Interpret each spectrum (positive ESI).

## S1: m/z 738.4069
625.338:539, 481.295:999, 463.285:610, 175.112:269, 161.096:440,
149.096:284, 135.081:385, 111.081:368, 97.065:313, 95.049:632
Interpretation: C38H56O13, [M+NH4]+: Cucurbitacin B 2-O-beta-D-glucoside or an isomer (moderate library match). CC(=O)OC(C)(C)C=CC(=O)C(C)(O)C1C(O)CC2(C)C3CC=C4C(CC(OC5OC(CO)C(O)C(O)C5O)C(=O)C4(C)C)C3(C)C(=O)CC12C. RT = 3.5 min

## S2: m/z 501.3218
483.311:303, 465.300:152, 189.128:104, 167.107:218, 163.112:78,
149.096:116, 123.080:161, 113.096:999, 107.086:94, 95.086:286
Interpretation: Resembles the [M+H-H2O]+ spectrum of Cucurbitacin IIb (CC(C)(O)CCC(=O)C(C)(O)C1C(O)CC2(C)C3CC=C4C(CC(O)C(O)C4(C)C)C3(C)C(=O)CC12C, m/z 503.3367); the precursor differs by -H2. That gives C30H45O6+. Treat the relationship as a lead only. RT = 3.7 min

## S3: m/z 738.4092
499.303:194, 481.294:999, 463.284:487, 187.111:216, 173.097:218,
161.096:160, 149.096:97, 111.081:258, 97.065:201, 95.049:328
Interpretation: Formula C38H56O13, ion [M+NH4]+. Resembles Cucurbitacin B 2-O-beta-D-glucoside (C1=C2C(CC(OC3OC(CO)C(O)C(O)C3O)C(=O)C2(C)C)C2(C)C(=O)CC3(C)C(C(C)(O)C(=O)C=CC(C)(C)OC(C)=O)C(O)CC3(C)C2C1) but not peak for peak; possibly an isomer. RT = 3.5 min

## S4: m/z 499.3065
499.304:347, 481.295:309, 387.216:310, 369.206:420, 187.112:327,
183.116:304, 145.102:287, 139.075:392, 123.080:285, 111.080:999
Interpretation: Fragment formulas: 369.206 C23H29O4+, 111.080 C7H11O+. Ion formula C30H43O6+; adduct and structure open. RT = 3.0 min

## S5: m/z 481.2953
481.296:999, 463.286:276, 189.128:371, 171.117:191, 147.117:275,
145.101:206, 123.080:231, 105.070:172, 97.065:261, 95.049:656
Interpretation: Ion formula C30H41O5+; adduct and structure open. RT = 4.4 min

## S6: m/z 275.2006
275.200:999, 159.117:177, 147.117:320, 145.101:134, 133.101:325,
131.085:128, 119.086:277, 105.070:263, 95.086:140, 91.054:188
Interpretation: Ion formula C18H27O2+; adduct and structure open. Likely class: Fatty Acyls. RT = 4.7 min

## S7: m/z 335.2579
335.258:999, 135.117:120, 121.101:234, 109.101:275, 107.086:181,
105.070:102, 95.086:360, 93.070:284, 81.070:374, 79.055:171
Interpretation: Main product ions: 109.101 C8H13+, 95.086 C7H11+, 93.070 C7H9+, 81.070 C6H9+. Ion formula C21H35O3+; adduct and structure open. RT = 5.1 min

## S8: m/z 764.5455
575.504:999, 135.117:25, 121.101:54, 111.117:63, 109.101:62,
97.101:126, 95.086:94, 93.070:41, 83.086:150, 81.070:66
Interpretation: Fragments: 575.504 C37H67O4+, 111.117 C8H15+, 97.101 C7H13+, 95.086 C7H11+, 83.086 C6H11+, 81.070 C6H9+. phosphatidylglycerol (or its isomer BMP); PG 34:2; C40H75O10P; [M+NH4]+. RT = 5.3 min

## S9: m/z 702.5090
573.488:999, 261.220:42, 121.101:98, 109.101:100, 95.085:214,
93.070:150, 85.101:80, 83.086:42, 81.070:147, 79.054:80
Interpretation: Ion formula C38H73NO8P+; adduct and structure open. RT = 5.0 min

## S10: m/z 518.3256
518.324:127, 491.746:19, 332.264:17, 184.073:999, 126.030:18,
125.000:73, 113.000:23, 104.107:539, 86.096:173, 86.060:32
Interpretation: Fragments: 184.073 C5H15NO4P+, 104.107 C5H14NO+, 86.096 C5H12N+. Level 3: LPC 18:3 | C26H48NO7P | [M+H]+. RT = 4.9 min

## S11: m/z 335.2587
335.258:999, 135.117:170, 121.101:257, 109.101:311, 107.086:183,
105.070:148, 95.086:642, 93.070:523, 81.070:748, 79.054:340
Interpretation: Fragment formulas: 121.101 C9H13+, 109.101 C8H13+, 95.086 C7H11+, 93.070 C7H9+, 81.070 C6H9+, 79.054 C6H7+. Ion formula C21H35O3+; adduct and structure open. RT = 4.8 min

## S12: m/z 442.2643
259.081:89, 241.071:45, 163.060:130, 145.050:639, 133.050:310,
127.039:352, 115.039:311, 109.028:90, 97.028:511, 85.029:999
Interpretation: Peaks explained: 145.050 C6H9O4+, 85.029 C4H5O2+. C19H36O10, seen as [M+NH4]+. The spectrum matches 2-octoxy-6-[[(2S,3R,4S,5R)-3,4,5-trihydroxyoxan-2-yl]oxymethyl]oxane-3,4,5-triol, CCCCCCCCOC1OC(COC2OCC(O)C(O)C2O)C(O)C(O)C1O (MSI level 2). No standard was run, so an isomer is possible. RT = 3.0 min

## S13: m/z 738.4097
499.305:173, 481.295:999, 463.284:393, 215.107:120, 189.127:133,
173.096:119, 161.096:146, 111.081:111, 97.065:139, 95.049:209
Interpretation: C38H56O13, [M+NH4]+: Cucurbitacin B 2-O-beta-D-glucoside or an isomer (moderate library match). CC(=O)OC(C)(C)C=CC(=O)C(C)(O)C1C(O)CC2(C)C3CC=C4C(CC(OC5OC(CO)C(O)C(O)C5O)C(=O)C4(C)C)C3(C)C(=O)CC12C. RT = 3.7 min

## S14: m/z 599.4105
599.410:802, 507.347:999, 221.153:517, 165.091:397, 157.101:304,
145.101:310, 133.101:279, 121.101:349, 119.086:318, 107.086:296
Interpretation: Ion formula C40H55O4+; adduct and structure open. Likely class: Prenol lipids. RT = 5.3 min

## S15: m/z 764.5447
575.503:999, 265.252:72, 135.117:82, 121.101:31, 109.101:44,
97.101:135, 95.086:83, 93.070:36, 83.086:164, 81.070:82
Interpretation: Assigned ions: 575.503 C37H67O4+, 97.101 C7H13+, 95.086 C7H11+, 83.086 C6H11+. Fragments are those of a phosphatidylglycerol (or its isomer BMP). Mass fits PG 34:2, C40H75O10P, as [M+NH4]+. RT = 5.2 min

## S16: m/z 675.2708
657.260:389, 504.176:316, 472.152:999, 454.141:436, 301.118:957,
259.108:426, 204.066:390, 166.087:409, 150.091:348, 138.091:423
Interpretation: Assigned ions: 657.260 C34H39F2N2O9+, 301.118 C16H17N2O4+, 150.091 C9H12NO+, 138.091 C8H12NO+. Best formula C34H40F2N2O10 as [M+H]+; not identified further. RT = 3.4 min

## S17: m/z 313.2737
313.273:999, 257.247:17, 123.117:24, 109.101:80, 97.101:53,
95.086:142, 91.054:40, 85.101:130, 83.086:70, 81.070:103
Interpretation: Assigned ions: 109.101 C8H13+, 97.101 C7H13+, 95.086 C7H11+, 85.101 C6H13+, 83.086 C6H11+, 81.070 C6H9+. Ion formula C19H37O3+; adduct and structure open. RT = 5.3 min

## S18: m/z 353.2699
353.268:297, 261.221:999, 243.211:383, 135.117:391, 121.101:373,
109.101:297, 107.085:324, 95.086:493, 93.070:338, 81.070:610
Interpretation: Ion formula C21H37O4+; adduct and structure open. Likely class: Fatty Acyls. RT = 4.8 min

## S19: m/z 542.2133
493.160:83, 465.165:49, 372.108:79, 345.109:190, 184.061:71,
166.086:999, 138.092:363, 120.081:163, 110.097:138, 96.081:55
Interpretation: C27H32N3O9+; most likely C27H31N3O9 as [M+H]+. No structure assigned. RT = 3.0 min

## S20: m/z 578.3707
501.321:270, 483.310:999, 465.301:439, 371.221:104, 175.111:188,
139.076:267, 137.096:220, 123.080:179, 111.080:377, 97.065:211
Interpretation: [M+NH4]+ of C32H48O8. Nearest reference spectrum Cucurbitacin q1, C(C)(=O)OC(C)(C)C=CC(=O)C(C)(O)C1C(O)CC2(C)C3CC=C4C(CC(O)C(O)C4(C)C)C3(C)C(=O)CC12C; the fit is partial, so an isomer is as likely. RT = 4.0 min

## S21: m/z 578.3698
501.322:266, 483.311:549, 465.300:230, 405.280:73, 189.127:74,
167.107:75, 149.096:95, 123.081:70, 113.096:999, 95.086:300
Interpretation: Main product ions: 483.311 C30H43O5+, 113.096 C7H13O+. Tentative: Dihydrocucurbitacin b (C32H48O8, [M+NH4]+), CC(=O)OC(C)(C)CCC(=O)C(C)(O)C1C(O)CC2(C)C3CC=C4C(CC(O)C(=O)C4(C)C)C3(C)C(=O)CC12C, or a close isomer. RT = 4.6 min

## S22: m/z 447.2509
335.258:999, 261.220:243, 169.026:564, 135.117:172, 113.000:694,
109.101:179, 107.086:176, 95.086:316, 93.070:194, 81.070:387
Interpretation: C22H40O7P+; most likely C22H39O7P as [M+H]+. No structure assigned. Likely class: Glycerophospholipids. RT = 5.1 min.
Candidates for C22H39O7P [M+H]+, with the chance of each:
- 11% CCC=CCC=CCC=CCCCCCCCC(=O)OCC(O)COP(=O)(O)OC (in silico)
- 4% CCC=CCC=CCC=CCCCCCCCC(=O)OC(CO)COP(=O)(O)OC (in silico)
- 85% something else

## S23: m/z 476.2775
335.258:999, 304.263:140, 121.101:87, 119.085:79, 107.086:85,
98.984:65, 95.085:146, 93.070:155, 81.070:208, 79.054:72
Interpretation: Level 3: LPE 18:3 | C23H42NO7P | [M+H]+. RT = 4.9 min

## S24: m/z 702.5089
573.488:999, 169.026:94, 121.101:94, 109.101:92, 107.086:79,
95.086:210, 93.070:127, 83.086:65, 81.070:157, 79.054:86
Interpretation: Ion formula C38H73NO8P+; adduct and structure open. Likely class: Glycerophospholipids. RT = 5.2 min

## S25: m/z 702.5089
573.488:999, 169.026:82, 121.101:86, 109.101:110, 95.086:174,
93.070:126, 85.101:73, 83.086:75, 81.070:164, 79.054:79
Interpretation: Peaks explained: 573.488 C37H65O4+, 95.086 C7H11+. Ion formula C38H73NO8P+; adduct and structure open. Likely class: Glycerophospholipids. RT = 5.1 min

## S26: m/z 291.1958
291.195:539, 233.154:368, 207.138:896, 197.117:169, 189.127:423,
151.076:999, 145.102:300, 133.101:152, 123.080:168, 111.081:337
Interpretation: Fragment formulas: 233.154 C15H21O2+, 207.138 C13H19O2+, 189.127 C13H17O+, 151.076 C9H11O2+, 145.102 C11H13+, 111.081 C7H11O+. Ion formula C18H27O3+; adduct and structure open. RT = 4.0 min

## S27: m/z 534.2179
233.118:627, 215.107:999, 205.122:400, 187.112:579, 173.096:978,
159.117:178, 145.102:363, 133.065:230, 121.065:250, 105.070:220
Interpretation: Fragment formulas: 215.107 C14H15O2+, 173.096 C12H13O+. C23H36NO13+; most likely C23H32O13 as [M+NH4]+. No structure assigned. RT = 3.0 min

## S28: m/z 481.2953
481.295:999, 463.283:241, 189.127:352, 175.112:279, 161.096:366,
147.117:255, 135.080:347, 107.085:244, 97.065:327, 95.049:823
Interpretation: Fragments: 189.127 C13H17O+, 175.112 C12H15O+, 161.096 C11H13O+, 135.080 C9H11O+, 97.065 C6H9O+, 95.049 C6H7O+. Ion formula C30H41O5+; adduct and structure open. May be an in-source fragment. RT = 3.5 min

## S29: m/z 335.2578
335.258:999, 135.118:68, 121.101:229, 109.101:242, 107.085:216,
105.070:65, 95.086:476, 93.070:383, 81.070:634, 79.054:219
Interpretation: Ion formula C21H35O3+; adduct and structure open. RT = 4.6 min

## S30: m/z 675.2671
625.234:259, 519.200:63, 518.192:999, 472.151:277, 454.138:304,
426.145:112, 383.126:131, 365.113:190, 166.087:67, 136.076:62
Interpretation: C35H39N4O10+; most likely C35H38N4O10 as [M+H]+. No structure assigned. RT = 3.2 min

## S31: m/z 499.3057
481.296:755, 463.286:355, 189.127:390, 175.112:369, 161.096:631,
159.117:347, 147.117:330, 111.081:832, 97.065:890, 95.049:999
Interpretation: Ion formula C30H43O6+; adduct and structure open. RT = 4.5 min

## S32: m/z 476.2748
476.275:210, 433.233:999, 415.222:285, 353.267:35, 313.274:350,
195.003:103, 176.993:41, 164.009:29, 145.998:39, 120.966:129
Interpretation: Main product ions: 433.233 C19H39NaO7P+, 415.222 C19H37NaO6P+, 313.274 C19H37O3+, 195.003 C3H9NaO6P+, 176.993 C3H7NaO5P+, 145.998 C2H6NNaO3P+. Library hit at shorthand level: LPE 16:0 | C21H44NO7P | [M+Na]+. RT = 5.1 min

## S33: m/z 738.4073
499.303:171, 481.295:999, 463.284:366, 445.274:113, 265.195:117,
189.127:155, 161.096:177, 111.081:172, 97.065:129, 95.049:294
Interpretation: Peaks explained: 481.295 C30H41O5+, 189.127 C13H17O+, 161.096 C11H13O+, 111.081 C7H11O+, 97.065 C6H9O+, 95.049 C6H7O+. [M+NH4]+ of C38H56O13. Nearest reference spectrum Cucurbitacin B 2-O-beta-D-glucoside, CC(=O)OC(C)(C)C=CC(=O)C(C)(O)C1C(O)CC2(C)C3CC=C4C(CC(OC5OC(CO)C(O)C(O)C5O)C(=O)C4(C)C)C3(C)C(=O)CC12C; the fit is partial, so an isomer is as likely. RT = 3.6 min

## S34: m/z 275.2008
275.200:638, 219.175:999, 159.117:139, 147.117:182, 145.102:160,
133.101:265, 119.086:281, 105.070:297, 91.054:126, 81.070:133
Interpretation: Ion formula C18H27O2+; adduct and structure open. RT = 5.1 min

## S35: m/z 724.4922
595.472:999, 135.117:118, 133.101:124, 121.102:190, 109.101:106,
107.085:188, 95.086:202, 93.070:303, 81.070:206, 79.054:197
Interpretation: Ion formula C38H72NNaO8P+; adduct and structure open. This ion alone may not settle the call. RT = 5.1 min

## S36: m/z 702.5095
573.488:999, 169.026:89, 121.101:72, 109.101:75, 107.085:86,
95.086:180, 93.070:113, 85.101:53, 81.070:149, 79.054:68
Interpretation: Main product ions: 573.488 C37H65O4+, 95.086 C7H11+. Ion formula C38H73NO8P+; adduct and structure open. RT = 5.0 min

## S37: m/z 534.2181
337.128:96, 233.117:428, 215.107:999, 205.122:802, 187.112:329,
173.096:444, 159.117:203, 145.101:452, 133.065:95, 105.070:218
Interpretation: Fragments: 215.107 C14H15O2+, 205.122 C13H17O2+. C23H36NO13+; most likely C23H32O13 as [M+NH4]+. No structure assigned. RT = 3.1 min

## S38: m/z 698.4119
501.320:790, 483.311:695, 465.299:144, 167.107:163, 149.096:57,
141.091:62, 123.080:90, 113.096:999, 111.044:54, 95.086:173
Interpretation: C36H60NO12+; most likely C36H56O12 as [M+NH4]+. No structure assigned. RT = 3.3 min.
Candidates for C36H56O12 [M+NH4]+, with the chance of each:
- 13% CC(C)(O)CCC(=O)C(C)(O)C1C(O)CC2(C)C3CC=C4C(CC(OC5OC(CO)C(O)C(O)C5O)C(=O)C4(C)C)C3(C)C(=O)CC12C
- 87% something else

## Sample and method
Species: Cucumis melo
Instrument: Q Exactive
This injection: treatment: uninoculated control; material: leaf 6
Dataset: bacterized plants
